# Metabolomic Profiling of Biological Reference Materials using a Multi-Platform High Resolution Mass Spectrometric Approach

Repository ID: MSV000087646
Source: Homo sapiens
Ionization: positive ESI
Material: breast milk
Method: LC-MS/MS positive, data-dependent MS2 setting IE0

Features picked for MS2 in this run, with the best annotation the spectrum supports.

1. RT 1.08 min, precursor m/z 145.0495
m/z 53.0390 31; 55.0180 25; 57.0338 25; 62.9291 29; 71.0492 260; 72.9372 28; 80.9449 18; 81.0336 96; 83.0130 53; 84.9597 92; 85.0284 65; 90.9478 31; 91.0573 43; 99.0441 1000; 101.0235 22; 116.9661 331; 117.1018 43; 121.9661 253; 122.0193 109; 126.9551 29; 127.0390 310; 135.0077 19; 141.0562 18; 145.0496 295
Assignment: Composition C6H9O4+; not identified further.

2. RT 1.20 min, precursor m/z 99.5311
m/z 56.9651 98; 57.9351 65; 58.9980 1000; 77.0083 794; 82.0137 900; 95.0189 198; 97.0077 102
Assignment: Not annotated.

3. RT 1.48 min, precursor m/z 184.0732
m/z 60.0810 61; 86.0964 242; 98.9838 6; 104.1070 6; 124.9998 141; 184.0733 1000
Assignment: Level 2: Phosphocholine | C5H15NO4P | [M]+ | C[N+](C)(C)CCOP(=O)(O)O. Compound class: Organic nitrogen compounds / Organonitrogen compounds.

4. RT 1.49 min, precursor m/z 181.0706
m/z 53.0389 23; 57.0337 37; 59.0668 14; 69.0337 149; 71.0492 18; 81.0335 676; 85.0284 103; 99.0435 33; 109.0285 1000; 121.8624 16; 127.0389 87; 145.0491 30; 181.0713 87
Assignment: Formula C6H12O6, ion [M+H]+. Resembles myo-Inositol (C1(O)C(O)C(O)C(O)C(O)C1O) but not peak for peak; possibly an isomer.

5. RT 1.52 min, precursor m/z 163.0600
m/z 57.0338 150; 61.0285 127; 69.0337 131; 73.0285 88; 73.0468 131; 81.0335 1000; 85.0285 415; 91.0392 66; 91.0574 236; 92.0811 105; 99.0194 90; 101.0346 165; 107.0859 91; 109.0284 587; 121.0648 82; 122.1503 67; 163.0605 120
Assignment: Composition C6H11O5+; not identified further.

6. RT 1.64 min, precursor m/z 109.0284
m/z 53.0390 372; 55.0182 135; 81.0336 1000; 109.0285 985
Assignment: Composition C6H5O2+; not identified further.
Candidates, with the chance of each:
  1,4-benzoquinone, O=C1C=CC(=O)C=C1 as [M+H]+: 0.27
  5-Hydroxymethyl-2-furancarboxaldehyde, O=Cc1ccc(CO)o1 as [M+H-H2O]+: 0.10
  1,2-Benzoquinone, O=C1C=CC=CC1=O as [M+H]+: 0.06
  not listed: 0.57

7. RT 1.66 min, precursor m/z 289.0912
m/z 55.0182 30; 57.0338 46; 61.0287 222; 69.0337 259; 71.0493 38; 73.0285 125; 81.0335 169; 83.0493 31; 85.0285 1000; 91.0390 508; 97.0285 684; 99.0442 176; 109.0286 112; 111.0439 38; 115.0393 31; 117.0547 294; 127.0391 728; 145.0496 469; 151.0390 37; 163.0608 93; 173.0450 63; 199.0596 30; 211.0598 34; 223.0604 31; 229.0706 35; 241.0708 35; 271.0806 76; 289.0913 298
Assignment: Composition C12H17O8+; not identified further.

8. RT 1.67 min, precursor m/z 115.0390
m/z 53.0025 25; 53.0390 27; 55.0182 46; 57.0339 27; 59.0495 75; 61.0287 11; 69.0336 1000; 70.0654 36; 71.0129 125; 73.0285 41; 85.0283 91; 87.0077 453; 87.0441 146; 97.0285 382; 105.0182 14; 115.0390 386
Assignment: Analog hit: a known compound | Cc1cc(O)c(C)o1 | [M+H]+ | delta +1.9793 | +O -CH2. 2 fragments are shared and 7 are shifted. Likely C5H6O3, observed as [M+H]+. Treat the relationship as a lead only.
